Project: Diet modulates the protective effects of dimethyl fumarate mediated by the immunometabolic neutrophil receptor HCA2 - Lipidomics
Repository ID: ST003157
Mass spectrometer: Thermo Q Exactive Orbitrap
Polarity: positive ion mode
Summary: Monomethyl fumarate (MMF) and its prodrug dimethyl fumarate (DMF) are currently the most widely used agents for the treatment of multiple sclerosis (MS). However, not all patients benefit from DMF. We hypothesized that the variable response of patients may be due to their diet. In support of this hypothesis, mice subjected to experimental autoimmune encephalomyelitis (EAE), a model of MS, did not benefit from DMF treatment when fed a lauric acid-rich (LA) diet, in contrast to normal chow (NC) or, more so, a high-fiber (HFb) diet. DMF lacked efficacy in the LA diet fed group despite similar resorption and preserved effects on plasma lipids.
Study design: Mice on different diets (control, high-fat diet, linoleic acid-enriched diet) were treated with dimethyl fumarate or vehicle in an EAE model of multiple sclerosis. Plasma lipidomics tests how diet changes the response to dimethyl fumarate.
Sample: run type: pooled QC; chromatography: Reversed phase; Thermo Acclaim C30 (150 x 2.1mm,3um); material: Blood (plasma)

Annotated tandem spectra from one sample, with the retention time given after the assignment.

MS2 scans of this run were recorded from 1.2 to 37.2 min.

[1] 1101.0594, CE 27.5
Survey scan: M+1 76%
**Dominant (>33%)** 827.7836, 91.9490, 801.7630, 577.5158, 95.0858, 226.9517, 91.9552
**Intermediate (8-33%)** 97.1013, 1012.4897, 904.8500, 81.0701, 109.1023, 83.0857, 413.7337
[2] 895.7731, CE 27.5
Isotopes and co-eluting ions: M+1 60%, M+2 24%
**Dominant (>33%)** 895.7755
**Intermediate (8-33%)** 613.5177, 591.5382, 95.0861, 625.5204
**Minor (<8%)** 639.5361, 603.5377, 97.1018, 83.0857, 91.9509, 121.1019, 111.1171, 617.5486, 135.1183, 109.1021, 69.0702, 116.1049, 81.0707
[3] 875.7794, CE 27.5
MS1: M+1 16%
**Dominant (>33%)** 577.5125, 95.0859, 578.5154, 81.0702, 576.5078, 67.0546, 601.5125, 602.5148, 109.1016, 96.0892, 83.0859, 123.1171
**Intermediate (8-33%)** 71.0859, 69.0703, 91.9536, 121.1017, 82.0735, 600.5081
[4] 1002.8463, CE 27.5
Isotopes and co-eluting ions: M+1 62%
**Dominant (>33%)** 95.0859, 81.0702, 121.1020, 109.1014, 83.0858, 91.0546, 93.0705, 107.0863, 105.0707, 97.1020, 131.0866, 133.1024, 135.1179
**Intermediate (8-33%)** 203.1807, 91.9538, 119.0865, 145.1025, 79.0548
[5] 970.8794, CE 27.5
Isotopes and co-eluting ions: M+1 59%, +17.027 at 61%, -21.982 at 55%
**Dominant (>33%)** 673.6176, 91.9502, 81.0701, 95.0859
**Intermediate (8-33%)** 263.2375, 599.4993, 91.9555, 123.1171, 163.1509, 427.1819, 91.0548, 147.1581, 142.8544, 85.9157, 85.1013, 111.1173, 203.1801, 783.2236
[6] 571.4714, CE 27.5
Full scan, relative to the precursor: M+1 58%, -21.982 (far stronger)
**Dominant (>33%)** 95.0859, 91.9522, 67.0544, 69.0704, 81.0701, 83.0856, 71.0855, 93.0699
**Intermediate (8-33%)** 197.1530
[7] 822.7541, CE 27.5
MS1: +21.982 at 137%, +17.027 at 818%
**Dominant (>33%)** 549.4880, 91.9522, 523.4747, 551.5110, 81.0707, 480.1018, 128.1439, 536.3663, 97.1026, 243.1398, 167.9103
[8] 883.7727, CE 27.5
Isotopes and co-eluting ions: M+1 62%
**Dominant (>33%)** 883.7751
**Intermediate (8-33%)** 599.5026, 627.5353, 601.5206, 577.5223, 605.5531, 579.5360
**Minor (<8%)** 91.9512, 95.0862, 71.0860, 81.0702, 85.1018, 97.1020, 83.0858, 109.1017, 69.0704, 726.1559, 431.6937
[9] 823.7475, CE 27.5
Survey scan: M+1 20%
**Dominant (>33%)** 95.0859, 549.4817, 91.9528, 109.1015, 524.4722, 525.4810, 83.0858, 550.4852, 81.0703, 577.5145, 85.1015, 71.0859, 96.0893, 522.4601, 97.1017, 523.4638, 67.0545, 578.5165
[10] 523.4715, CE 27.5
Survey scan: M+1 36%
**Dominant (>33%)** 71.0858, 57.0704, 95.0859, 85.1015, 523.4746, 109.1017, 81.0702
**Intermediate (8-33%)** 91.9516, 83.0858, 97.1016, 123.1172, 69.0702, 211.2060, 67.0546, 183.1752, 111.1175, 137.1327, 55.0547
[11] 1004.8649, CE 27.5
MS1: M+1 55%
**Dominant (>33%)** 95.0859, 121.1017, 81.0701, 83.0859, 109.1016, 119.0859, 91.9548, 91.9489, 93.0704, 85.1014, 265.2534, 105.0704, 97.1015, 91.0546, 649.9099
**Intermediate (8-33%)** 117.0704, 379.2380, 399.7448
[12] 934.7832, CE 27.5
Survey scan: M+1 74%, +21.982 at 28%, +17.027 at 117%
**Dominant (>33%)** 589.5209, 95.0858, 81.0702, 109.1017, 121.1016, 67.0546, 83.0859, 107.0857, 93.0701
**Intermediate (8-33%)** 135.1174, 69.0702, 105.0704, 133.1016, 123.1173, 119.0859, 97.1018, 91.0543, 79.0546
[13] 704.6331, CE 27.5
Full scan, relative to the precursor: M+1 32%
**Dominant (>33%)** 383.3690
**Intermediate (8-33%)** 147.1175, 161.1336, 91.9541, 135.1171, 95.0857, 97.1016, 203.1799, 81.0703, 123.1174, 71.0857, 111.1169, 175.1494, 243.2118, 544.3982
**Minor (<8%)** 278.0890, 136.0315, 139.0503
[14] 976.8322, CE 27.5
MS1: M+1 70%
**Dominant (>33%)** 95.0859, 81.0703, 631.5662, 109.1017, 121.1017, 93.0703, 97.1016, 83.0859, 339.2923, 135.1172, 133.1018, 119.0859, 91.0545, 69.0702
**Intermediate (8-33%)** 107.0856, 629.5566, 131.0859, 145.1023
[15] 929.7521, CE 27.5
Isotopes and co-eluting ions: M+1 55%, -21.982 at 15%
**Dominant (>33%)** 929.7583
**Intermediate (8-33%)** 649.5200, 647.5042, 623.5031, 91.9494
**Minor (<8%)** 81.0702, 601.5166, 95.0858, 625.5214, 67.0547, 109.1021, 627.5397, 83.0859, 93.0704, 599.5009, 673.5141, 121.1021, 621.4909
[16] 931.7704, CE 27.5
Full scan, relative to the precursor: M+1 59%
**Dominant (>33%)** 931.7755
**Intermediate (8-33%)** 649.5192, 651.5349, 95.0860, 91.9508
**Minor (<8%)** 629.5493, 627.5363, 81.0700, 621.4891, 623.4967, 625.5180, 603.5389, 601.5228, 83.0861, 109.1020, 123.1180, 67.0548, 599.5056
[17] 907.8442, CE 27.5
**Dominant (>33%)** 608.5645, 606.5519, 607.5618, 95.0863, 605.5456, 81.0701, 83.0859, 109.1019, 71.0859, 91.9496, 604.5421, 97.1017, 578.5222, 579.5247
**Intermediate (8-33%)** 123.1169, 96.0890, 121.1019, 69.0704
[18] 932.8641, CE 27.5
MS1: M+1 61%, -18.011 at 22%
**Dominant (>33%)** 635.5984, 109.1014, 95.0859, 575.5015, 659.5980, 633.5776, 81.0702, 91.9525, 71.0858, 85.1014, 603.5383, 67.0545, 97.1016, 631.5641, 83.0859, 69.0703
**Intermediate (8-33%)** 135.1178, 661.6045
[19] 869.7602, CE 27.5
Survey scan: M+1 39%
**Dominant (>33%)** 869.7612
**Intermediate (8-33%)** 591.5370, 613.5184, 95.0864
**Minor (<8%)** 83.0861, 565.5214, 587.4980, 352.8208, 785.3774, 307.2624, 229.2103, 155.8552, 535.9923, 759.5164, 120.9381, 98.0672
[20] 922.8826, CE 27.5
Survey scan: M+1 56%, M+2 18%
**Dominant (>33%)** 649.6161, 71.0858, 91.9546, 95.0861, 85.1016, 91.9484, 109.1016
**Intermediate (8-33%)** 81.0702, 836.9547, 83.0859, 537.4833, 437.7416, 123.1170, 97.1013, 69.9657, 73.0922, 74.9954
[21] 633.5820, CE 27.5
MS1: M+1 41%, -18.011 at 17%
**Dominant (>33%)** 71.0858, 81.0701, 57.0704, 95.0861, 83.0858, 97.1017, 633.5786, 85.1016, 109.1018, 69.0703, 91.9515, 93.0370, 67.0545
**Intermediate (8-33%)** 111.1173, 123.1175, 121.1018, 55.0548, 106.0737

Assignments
1 (1101.0594): Composition C71H138NO6+; not identified further. Likely class: Glycerolipids. RT 23.4 min.
Annotated peaks: 81.0701: C6H9+; 83.0857: C6H11+; 95.0858: C7H11+; 97.1013: C7H13+; 109.1023: C8H13+; 827.7836: C55H103O4+
2 (895.7731): Likely formula C56H104O6 ([M+Na]+, ion C56H104NaO6+). Likely class: Glycerolipids. Confidence 0.94. RT 21.3 min.
Annotated peaks: 69.0702: C5H9+; 81.0707: C6H9+; 83.0857: C6H11+; 95.0861: C7H11+; 97.1018: C7H13+; 109.1021: C8H13+; 111.1171: C8H15+; 121.1019: C9H13+; 135.1183: C10H15+; 625.5204: C39H70NaO4+; 639.5361: C40H72NaO4+; 895.7755: precursor
3 (875.7794): Composition C54H103N2O6+; not identified further. This ion alone may not settle the call. RT 20.4 min.
Annotated peaks: 67.0546: C5H7+; 69.0703: C5H9+; 71.0859: C5H11+; 81.0702: C6H9+; 83.0859: C6H11+; 95.0859: C7H11+; 109.1016: C8H13+; 121.1017: C9H13+; 123.1171: C9H15+; 577.5125: C32H69N2O6+; 578.5154: C36H68NO4+; 601.5125: C34H69N2O6+; 602.5148: C38H68NO4+
4 (1002.8463): Lipid: TG 62:9 (C65H108O6, [M+NH4]+). Only the total of carbons and double bonds is known. RT 20.8 min.
Annotated peaks: 79.0548: C6H7+; 81.0702: C6H9+; 83.0858: C6H11+; 91.0546: C7H7+; 93.0705: C7H9+; 95.0859: C7H11+; 97.1020: C7H13+; 105.0707: C8H9+; 107.0863: C8H11+; 109.1014: C8H13+; 119.0865: C9H11+; 121.1020: C9H13+; 131.0866: C10H11+; 133.1024: C10H13+; 135.1179: C10H15+; 145.1025: C11H13+; 203.1807: C15H23+
5 (970.8794): Composition C62H116NO6+; not identified further. Likely class: Glycerolipids. RT 21.8 min.
Annotated peaks: 81.0701: C6H9+; 85.1013: C6H13+; 91.0548: C7H7+; 95.0859: C7H11+; 111.1173: C8H15+; 123.1171: C9H15+; 203.1801: C15H23+; 263.2375: C18H31O+; 673.6176: C44H81O4+
6 (571.4714): Composition C35H64NaO4+; not identified further. This ion alone may not settle the call. Confidence 0.97. RT 20.2 min.
Annotated peaks: 67.0544: C5H7+; 69.0704: C5H9+; 71.0855: C5H11+; 81.0701: C6H9+; 83.0856: C6H11+; 93.0699: C7H9+; 95.0859: C7H11+
7 (822.7541): Composition C51H100NO6+; not identified further. Likely class: Glycerolipids. RT 21.3 min.
Annotated peaks: 81.0707: C6H9+; 97.1026: C7H13+; 243.1398: C16H19O2+; 523.4747: C33H63O4+; 549.4880: C35H65O4+
8 (883.7727): Likely formula C55H104O6 ([M+Na]+, ion C55H104NaO6+). Likely class: Glycerolipids. RT 21.5 min.
Annotated peaks: 69.0704: C5H9+; 71.0860: C5H11+; 81.0702: C6H9+; 83.0858: C6H11+; 85.1018: C6H13+; 95.0862: C7H11+; 97.1020: C7H13+; 109.1017: C8H13+; 599.5026: C37H68NaO4+; 627.5353: C39H72NaO4+; 883.7751: precursor
9 (823.7475): Composition C50H99N2O6+; not identified further. This ion alone may not settle the call. RT 20.4 min.
Annotated peaks: 67.0545: C5H7+; 71.0859: C5H11+; 81.0703: C6H9+; 83.0858: C6H11+; 85.1015: C6H13+; 95.0859: C7H11+; 97.1017: C7H13+; 109.1015: C8H13+; 524.4722: C32H62NO4+; 549.4817: C30H65N2O6+; 550.4852: C34H64NO4+; 577.5145: C32H69N2O6+; 578.5165: C36H68NO4+
10 (523.4715): Composition C33H63O4+; not identified further. Likely class: Glycerolipids. RT 20.4 min.
Annotated peaks: 55.0547: C4H7+; 57.0704: C4H9+; 67.0546: C5H7+; 69.0702: C5H9+; 71.0858: C5H11+; 81.0702: C6H9+; 83.0858: C6H11+; 85.1015: C6H13+; 95.0859: C7H11+; 97.1016: C7H13+; 109.1017: C8H13+; 111.1175: C8H15+; 123.1172: C9H15+; 137.1327: C10H17+; 183.1752: C12H23O+; 211.2060: C14H27O+; 523.4746: precursor
11 (1004.8649): Composition C65H114NO6+; not identified further. Likely class: Glycerolipids. Confidence 0.98. RT 21.2 min.
Annotated peaks: 81.0701: C6H9+; 83.0859: C6H11+; 85.1014: C6H13+; 91.0546: C7H7+; 93.0704: C7H9+; 95.0859: C7H11+; 97.1015: C7H13+; 105.0704: C8H9+; 109.1016: C8H13+; 117.0704: C9H9+; 119.0859: C9H11+; 121.1017: C9H13+; 265.2534: C18H33O+
12 (934.7832): Likely formula C60H100O6 ([M+NH4]+, ion C60H104NO6+). Likely class: Glycerolipids. Confidence 0.97. RT 20.3 min.
Annotated peaks: 67.0546: C5H7+; 69.0702: C5H9+; 79.0546: C6H7+; 81.0702: C6H9+; 83.0859: C6H11+; 91.0543: C7H7+; 93.0701: C7H9+; 95.0858: C7H11+; 97.1018: C7H13+; 105.0704: C8H9+; 107.0857: C8H11+; 109.1017: C8H13+; 119.0859: C9H11+; 121.1016: C9H13+; 123.1173: C9H15+; 133.1016: C10H13+; 135.1174: C10H15+; 589.5209: C38H69O4+
13 (704.6331): Likely formula C48H78O2 ([M+NH4]+, ion C48H82NO2+). Likely class: Steroids and steroid derivatives. RT 21.5 min.
Candidates for C48H78O2 [M+NH4]+, with the chance of each: CCCCCC=CCC=CCC=CCCCCCCC(=O)OC1CCC2(C)C(=CCC3C2CCC2(C)C(C(C)C=CC(C)C(C)C)CCC32)C1 0.50; CCC=CCC=CCC=CCC=CCCCCCC(=O)OC1CCC2(C)C(=CCC3C2CCC2(C)C(C(C)CCC(CC)C(C)C)CCC32)C1 0.06; something else 0.44
Annotated peaks: 71.0857: C5H11+; 81.0703: C6H9+; 95.0857: C7H11+; 97.1016: C7H13+; 111.1169: C8H15+; 123.1174: C9H15+; 135.1171: C10H15+; 147.1175: C11H15+; 161.1336: C12H17+; 175.1494: C13H19+; 203.1799: C15H23+; 243.2118: C18H27+; 383.3690: C28H47+
14 (976.8322): Best ion formula, uncertain: C63H110NO6+. RT 20.9 min.
Annotated peaks: 69.0702: C5H9+; 81.0703: C6H9+; 83.0859: C6H11+; 91.0545: C7H7+; 93.0703: C7H9+; 95.0859: C7H11+; 97.1016: C7H13+; 107.0856: C8H11+; 109.1017: C8H13+; 119.0859: C9H11+; 121.1017: C9H13+; 131.0859: C10H11+; 133.1018: C10H13+; 135.1172: C10H15+; 145.1023: C11H13+; 339.2923: C21H39O3+; 629.5566: C41H73O4+; 631.5662: C41H75O4+
15 (929.7521): Best ion formula, uncertain: C59H102NaO6+. RT 20.5 min.
Annotated peaks: 67.0547: C5H7+; 81.0702: C6H9+; 83.0859: C6H11+; 93.0704: C7H9+; 95.0858: C7H11+; 109.1021: C8H13+; 121.1021: C9H13+; 673.5141: C43H70NaO4+; 929.7583: precursor
16 (931.7704): Likely formula C59H104O6 ([M+Na]+, ion C59H104NaO6+). Likely class: Glycerolipids. Confidence 0.90. RT 20.9 min.
Annotated peaks: 67.0548: C5H7+; 81.0700: C6H9+; 83.0861: C6H11+; 95.0860: C7H11+; 109.1020: C8H13+; 123.1180: C9H15+; 931.7755: precursor
17 (907.8442): Composition C56H111N2O6+; not identified further. This ion alone may not settle the call. Confidence 0.98. RT 21.5 min.
Annotated peaks: 69.0704: C5H9+; 71.0859: C5H11+; 81.0701: C6H9+; 83.0859: C6H11+; 95.0863: C7H11+; 97.1017: C7H13+; 109.1019: C8H13+; 121.1019: C9H13+; 123.1169: C9H15+; 605.5456: C34H73N2O6+; 606.5519: C38H72NO4+; 608.5645: C38H74NO4+
18 (932.8641): Composition C59H114NO6+; not identified further. Likely class: Glycerolipids. Confidence 0.99. RT 21.9 min.
Annotated peaks: 67.0545: C5H7+; 69.0703: C5H9+; 71.0858: C5H11+; 81.0702: C6H9+; 83.0859: C6H11+; 85.1014: C6H13+; 95.0859: C7H11+; 97.1016: C7H13+; 109.1014: C8H13+; 135.1178: C10H15+; 575.5015: C37H67O4+; 603.5383: C39H71O4+; 631.5641: C41H75O4+; 635.5984: C41H79O4+; 659.5980: C43H79O4+
19 (869.7602): Best ion formula, uncertain: C54H102NaO6+. RT 21.3 min.
Annotated peaks: 83.0861: C6H11+; 95.0864: C7H11+; 587.4980: C36H68NaO4+; 613.5184: C38H70NaO4+; 869.7612: precursor
20 (922.8826): Best ion formula, uncertain: C58H116NO6+. RT 22.2 min.
Annotated peaks: 71.0858: C5H11+; 81.0702: C6H9+; 83.0859: C6H11+; 85.1016: C6H13+; 95.0861: C7H11+; 97.1013: C7H13+; 109.1016: C8H13+; 123.1170: C9H15+; 649.6161: C42H81O4+
21 (633.5820): Best ion formula, uncertain: C41H77O4+. RT 21.7 min.
Annotated peaks: 55.0548: C4H7+; 57.0704: C4H9+; 67.0545: C5H7+; 69.0703: C5H9+; 71.0858: C5H11+; 81.0701: C6H9+; 83.0858: C6H11+; 85.1016: C6H13+; 95.0861: C7H11+; 97.1017: C7H13+; 109.1018: C8H13+; 111.1173: C8H15+; 121.1018: C9H13+; 123.1175: C9H15+; 633.5786: precursor
